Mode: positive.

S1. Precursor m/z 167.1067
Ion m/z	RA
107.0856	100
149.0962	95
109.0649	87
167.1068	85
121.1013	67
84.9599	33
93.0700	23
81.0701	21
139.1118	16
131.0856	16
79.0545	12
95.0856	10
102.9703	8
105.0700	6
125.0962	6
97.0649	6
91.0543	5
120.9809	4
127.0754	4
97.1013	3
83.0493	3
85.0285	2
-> The ion is C10H15O2+. Estimated probability 1.00. Retention time: 462 s.
Assigned peaks: 167.1068 C10H15O2+ (precursor); 149.0962 C10H13O+ (loss of H2O); 139.1118 C9H15O+ (loss of CO); 131.0856 C10H11+ (loss of 2 H2O); 125.0962 C8H13O+ (loss of C2H2O); 121.1013 C9H13+ (loss of CH2O2); 109.0649 C7H9O+ (loss of C3H6O); 107.0856 C8H11+ (loss of C2H4O2); 105.0700 C8H9+ (loss of C2H6O2); 97.0649 C6H9O+ (loss of C4H6O); 95.0856 C7H11+ (loss of C3H4O2); 93.0700 C7H9+ (loss of C3H6O2); 91.0543 C7H7+ (loss of C3H8O2); 81.0701 C6H9+ (loss of C4H6O2); 79.0545 C6H7+ (loss of C4H8O2)

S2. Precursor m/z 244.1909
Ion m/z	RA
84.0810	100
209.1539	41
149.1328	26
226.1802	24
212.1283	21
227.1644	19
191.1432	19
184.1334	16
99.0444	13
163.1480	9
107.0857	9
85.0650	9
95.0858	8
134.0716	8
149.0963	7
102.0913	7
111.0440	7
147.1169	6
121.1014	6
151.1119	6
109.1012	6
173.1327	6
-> The ion is C13H26NO3+. Estimated probability 1.00. Retention time: 463 s.
Assigned peaks: 227.1644 C13H23O3+ (loss of NH3); 226.1802 C13H24NO2+ (loss of H2O); 209.1539 C13H21O2+ (loss of H2O + NH3); 191.1432 C13H19O+ (loss of 2 H2O + NH3); 184.1334 C10H18NO2+ (loss of C3H8O); 173.1327 C13H17+ (loss of H9NO3); 163.1480 C12H19+ (loss of CH7NO3); 151.1119 C10H15O+ (loss of C3H11NO2); 149.1328 C11H17+ (loss of C2H9NO3); 149.0963 C10H13O+ (loss of C3H13NO2); 147.1169 C11H15+ (loss of C2H11NO3); 121.1014 C9H13+; 111.0440 C6H7O2+; 109.1012 C8H13+; 107.0857 C8H11+; 99.0444 C5H7O2+; 95.0858 C7H11+; 85.0650 C5H9O+

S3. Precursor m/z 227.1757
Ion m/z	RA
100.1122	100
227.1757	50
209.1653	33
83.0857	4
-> The ion is C12H23N2O2+. Estimated probability 1.00. Retention time: 466 s.
Assigned peaks: 227.1757 C12H23N2O2+ (precursor); 209.1653 C12H21N2O+ (loss of H2O); 100.1122 C6H14N+; 83.0857 C6H11+

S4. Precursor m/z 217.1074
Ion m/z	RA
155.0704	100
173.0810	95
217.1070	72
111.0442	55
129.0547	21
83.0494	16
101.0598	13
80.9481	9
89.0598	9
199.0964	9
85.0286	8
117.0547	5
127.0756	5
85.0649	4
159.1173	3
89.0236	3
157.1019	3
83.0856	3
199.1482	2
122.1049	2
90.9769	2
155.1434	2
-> The ion is C10H17O5+. Possibly formed in the source. Estimated probability 0.99. Retention time: 470 s.
Assigned peaks: 217.1070 C10H17O5+ (precursor); 199.0964 C10H15O4+ (loss of H2O); 173.0810 C8H13O4+ (loss of C2H4O); 155.0704 C8H11O3+ (loss of C2H6O2); 129.0547 C6H9O3+ (loss of C4H8O2); 127.0756 C7H11O2+ (loss of C3H6O3); 117.0547 C5H9O3+; 111.0442 C6H7O2+; 101.0598 C5H9O2+; 89.0598 C4H9O2+; 85.0286 C4H5O2+; 83.0494 C5H7O+

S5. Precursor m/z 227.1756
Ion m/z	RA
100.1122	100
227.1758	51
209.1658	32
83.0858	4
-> The ion is C12H23N2O2+. Estimated probability 1.00. Retention time: 472 s.
Assigned peaks: 227.1758 C12H23N2O2+ (precursor); 209.1658 C12H21N2O+ (loss of H2O); 100.1122 C6H14N+; 83.0858 C6H11+

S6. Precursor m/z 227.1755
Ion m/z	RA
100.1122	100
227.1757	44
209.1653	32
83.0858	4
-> The ion is C12H23N2O2+. Estimated probability 1.00. Retention time: 479 s.
Assigned peaks: 227.1757 C12H23N2O2+ (precursor); 209.1653 C12H21N2O+ (loss of H2O); 100.1122 C6H14N+; 83.0858 C6H11+

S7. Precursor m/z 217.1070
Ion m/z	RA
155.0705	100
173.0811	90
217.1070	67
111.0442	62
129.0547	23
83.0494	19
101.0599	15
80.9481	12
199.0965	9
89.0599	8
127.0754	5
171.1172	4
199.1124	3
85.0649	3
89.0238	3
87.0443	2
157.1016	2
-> The ion is C10H17O5+. Estimated probability 0.99. Retention time: 481 s.
Assigned peaks: 217.1070 C10H17O5+ (precursor); 199.0965 C10H15O4+ (loss of H2O); 173.0811 C8H13O4+ (loss of C2H4O); 155.0705 C8H11O3+ (loss of C2H6O2); 129.0547 C6H9O3+ (loss of C4H8O2); 127.0754 C7H11O2+ (loss of C3H6O3); 111.0442 C6H7O2+; 101.0599 C5H9O2+; 89.0599 C4H9O2+; 83.0494 C5H7O+

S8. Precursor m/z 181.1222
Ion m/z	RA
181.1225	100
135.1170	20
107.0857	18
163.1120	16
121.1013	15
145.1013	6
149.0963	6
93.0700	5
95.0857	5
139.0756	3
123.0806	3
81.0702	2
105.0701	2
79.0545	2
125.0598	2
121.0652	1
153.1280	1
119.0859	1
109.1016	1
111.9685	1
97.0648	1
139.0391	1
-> Putatively Dihydroactinidiolide (C11H16O2, [M+H]+): CC1(C)CCCC2(C)OC(=O)C=C12. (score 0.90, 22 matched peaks). Retention time: 482 s.
Assigned peaks: 181.1225 C11H17O2+ (precursor); 163.1120 C11H15O+ (loss of H2O); 153.1280 C10H17O+ (loss of CO); 145.1013 C11H13+ (loss of 2 H2O); 139.0756 C8H11O2+ (loss of C3H6); 135.1170 C10H15+ (loss of CH2O2); 125.0598 C7H9O2+ (loss of C4H8); 123.0806 C8H11O+ (loss of C3H6O); 121.1013 C9H13+ (loss of C2H4O2); 121.0652 C8H9O+ (loss of C3H8O); 119.0859 C9H11+ (loss of C2H6O2); 109.1016 C8H13+ (loss of C3H4O2); 107.0857 C8H11+ (loss of C3H6O2); 105.0701 C8H9+ (loss of C3H8O2); 97.0648 C6H9O+ (loss of C5H8O); 95.0857 C7H11+ (loss of C4H6O2); 93.0700 C7H9+ (loss of C4H8O2); 81.0702 C6H9+; 79.0545 C6H7+

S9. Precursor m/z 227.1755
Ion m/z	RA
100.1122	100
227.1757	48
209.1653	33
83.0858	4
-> The ion is C12H23N2O2+. Estimated probability 1.00. Retention time: 485 s.
Assigned peaks: 227.1757 C12H23N2O2+ (precursor); 209.1653 C12H21N2O+ (loss of H2O); 100.1122 C6H14N+

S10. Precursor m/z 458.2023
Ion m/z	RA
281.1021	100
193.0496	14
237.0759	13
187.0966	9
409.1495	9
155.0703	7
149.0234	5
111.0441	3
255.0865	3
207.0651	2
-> C21H32NO10+; most likely C21H28O10 as [M+NH4]+. No structure assigned. Estimated probability 0.97. Retention time: 490 s.
Assigned peaks: 409.1495 C20H25O9+ (loss of CH7NO); 281.1021 C14H17O6+; 237.0759 C12H13O5+; 193.0496 C10H9O4+; 187.0966 C9H15O4+; 155.0703 C8H11O3+; 149.0234 C8H5O3+

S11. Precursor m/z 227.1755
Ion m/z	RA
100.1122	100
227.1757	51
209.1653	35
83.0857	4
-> The ion is C12H23N2O2+. Estimated probability 1.00. Retention time: 491 s.
Assigned peaks: 227.1757 C12H23N2O2+ (precursor); 209.1653 C12H21N2O+ (loss of H2O); 100.1122 C6H14N+

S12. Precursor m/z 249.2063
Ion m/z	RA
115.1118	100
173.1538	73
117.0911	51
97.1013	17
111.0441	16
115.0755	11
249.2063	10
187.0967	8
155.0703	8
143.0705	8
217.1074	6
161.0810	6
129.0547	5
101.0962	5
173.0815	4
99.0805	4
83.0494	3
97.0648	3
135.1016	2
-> C13H29O4+; most likely C13H28O4 as [M+H]+. No structure assigned. Estimated probability 0.96. Retention time: 493 s.
Assigned peaks: 249.2063 C13H29O4+ (precursor); 173.1538 C10H21O2+ (loss of C3H8O2); 117.0911 C6H13O2+; 115.1118 C7H15O+; 115.0755 C6H11O2+; 101.0962 C6H13O+; 97.1013 C7H13+

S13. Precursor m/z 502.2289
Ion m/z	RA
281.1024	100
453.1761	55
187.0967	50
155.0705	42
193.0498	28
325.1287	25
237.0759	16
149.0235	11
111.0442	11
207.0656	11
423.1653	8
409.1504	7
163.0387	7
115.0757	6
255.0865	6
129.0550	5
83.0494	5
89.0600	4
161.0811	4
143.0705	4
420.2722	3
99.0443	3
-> C23H36NO11+; most likely C23H32O11 as [M+NH4]+. No structure assigned. Estimated probability 0.91. Retention time: 495 s.
Assigned peaks: 453.1761 C22H29O10+ (loss of CH7NO); 423.1653 C21H27O9+ (loss of C2H9NO2); 409.1504 C20H25O9+ (loss of C3H11NO2); 325.1287 C16H21O7+; 281.1024 C14H17O6+; 255.0865 C12H15O6+; 237.0759 C12H13O5+; 207.0656 C11H11O4+; 193.0498 C10H9O4+; 187.0967 C9H15O4+; 163.0387 C9H7O3+; 161.0811 C7H13O4+; 155.0705 C8H11O3+; 149.0235 C8H5O3+; 143.0705 C7H11O3+; 129.0550 C6H9O3+; 115.0757 C6H11O2+; 111.0442 C6H7O2+; 89.0600 C4H9O2+; 83.0494 C5H7O+

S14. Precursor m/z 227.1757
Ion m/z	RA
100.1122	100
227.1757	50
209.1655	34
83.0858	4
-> The ion is C12H23N2O2+. Estimated probability 1.00. Retention time: 497 s.
Assigned peaks: 227.1757 C12H23N2O2+ (precursor); 209.1655 C12H21N2O+ (loss of H2O); 100.1122 C6H14N+; 83.0858 C6H11+

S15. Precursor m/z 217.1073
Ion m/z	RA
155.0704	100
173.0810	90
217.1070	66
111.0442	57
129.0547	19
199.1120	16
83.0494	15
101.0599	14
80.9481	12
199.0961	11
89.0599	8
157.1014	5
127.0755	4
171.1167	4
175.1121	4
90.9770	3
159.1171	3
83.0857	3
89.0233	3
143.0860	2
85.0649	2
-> The ion is C10H17O5+. Estimated probability 0.99. Retention time: 497 s.
Assigned peaks: 217.1070 C10H17O5+ (precursor); 199.0961 C10H15O4+ (loss of H2O); 173.0810 C8H13O4+ (loss of C2H4O); 155.0704 C8H11O3+ (loss of C2H6O2); 129.0547 C6H9O3+ (loss of C4H8O2); 127.0755 C7H11O2+ (loss of C3H6O3); 111.0442 C6H7O2+; 101.0599 C5H9O2+; 89.0599 C4H9O2+; 83.0494 C5H7O+

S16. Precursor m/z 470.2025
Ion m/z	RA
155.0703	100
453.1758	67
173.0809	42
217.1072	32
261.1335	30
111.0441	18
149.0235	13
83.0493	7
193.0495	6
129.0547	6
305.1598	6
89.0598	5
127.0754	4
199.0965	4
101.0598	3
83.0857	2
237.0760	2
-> C22H32NO10+; most likely C22H28O10 as [M+NH4]+. No structure assigned. Estimated probability 0.93. Retention time: 501 s.
Possible structures for C22H28O10 [M+NH4]+ (probability): O=C1CCCCC(=O)OCCOCCOC(=O)c2ccccc2C(=O)OCCOCCO1, p=0.43; O=C1CCCCC(=O)OCCOCCOC(=O)c2cccc(c2)C(=O)OCCOCCO1, p=0.05; O=C1CCCCC(=O)OCCOC(=O)c2ccccc2C(=O)OCCOCCOCCO1 (in silico), p=0.04; not listed, p=0.48
Assigned peaks: 453.1758 C22H29O10+ (loss of NH3); 305.1598 C14H25O7+; 261.1335 C12H21O6+; 217.1072 C10H17O5+; 193.0495 C10H9O4+; 173.0809 C8H13O4+; 155.0703 C8H11O3+; 149.0235 C8H5O3+; 129.0547 C6H9O3+; 127.0754 C7H11O2+; 111.0441 C6H7O2+; 89.0598 C4H9O2+; 83.0493 C5H7O+

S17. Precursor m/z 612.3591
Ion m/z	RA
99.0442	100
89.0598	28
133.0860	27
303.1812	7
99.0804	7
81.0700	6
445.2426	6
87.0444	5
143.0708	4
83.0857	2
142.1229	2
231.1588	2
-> C28H54NO13+; most likely C28H50O13 as [M+NH4]+. No structure assigned. Class: Carboxylic acids and derivatives. Estimated probability 0.97. Retention time: 502 s.
Assigned peaks: 303.1812 C15H27O6+; 143.0708 C7H11O3+; 133.0860 C6H13O3+; 99.0804 C6H11O+; 99.0442 C5H7O2+; 89.0598 C4H9O2+; 87.0444 C4H7O2+; 81.0700 C6H9+

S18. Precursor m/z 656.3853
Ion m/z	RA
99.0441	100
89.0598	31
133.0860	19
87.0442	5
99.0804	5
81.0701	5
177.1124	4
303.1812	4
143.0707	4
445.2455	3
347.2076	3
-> C30H58NO14+; most likely C30H54O14 as [M+NH4]+. No structure assigned. Estimated probability 0.99. Retention time: 502 s.
Assigned peaks: 133.0860 C6H13O3+; 99.0804 C6H11O+; 99.0441 C5H7O2+; 89.0598 C4H9O2+; 87.0442 C4H7O2+; 81.0701 C6H9+

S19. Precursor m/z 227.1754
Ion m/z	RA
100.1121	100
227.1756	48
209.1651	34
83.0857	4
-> The ion is C12H23N2O2+. Estimated probability 1.00. Retention time: 503 s.
Assigned peaks: 227.1756 C12H23N2O2+ (precursor); 209.1651 C12H21N2O+ (loss of H2O); 100.1121 C6H14N+; 83.0857 C6H11+

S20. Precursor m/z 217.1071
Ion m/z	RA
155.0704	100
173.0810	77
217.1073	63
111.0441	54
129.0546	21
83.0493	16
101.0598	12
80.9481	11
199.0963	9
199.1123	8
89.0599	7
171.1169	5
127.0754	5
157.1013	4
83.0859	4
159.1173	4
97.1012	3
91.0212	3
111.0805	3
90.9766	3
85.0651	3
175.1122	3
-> The ion is C10H17O5+. Estimated probability 0.99. Retention time: 503 s.
Assigned peaks: 217.1073 C10H17O5+ (precursor); 199.0963 C10H15O4+ (loss of H2O); 173.0810 C8H13O4+ (loss of C2H4O); 155.0704 C8H11O3+ (loss of C2H6O2); 129.0546 C6H9O3+ (loss of C4H8O2); 127.0754 C7H11O2+ (loss of C3H6O3); 111.0441 C6H7O2+; 101.0598 C5H9O2+; 89.0599 C4H9O2+; 83.0493 C5H7O+

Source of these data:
Source given for the study: environmental samples
MS platform: Q Exactive
Study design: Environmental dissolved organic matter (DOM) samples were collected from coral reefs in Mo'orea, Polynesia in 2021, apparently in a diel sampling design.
Material: reef water dissolved organic matter
Setting: coral reef
Dataset: Moorea2021 Diel PearlJam Recharge
Keywords: Coral reefs, DOM
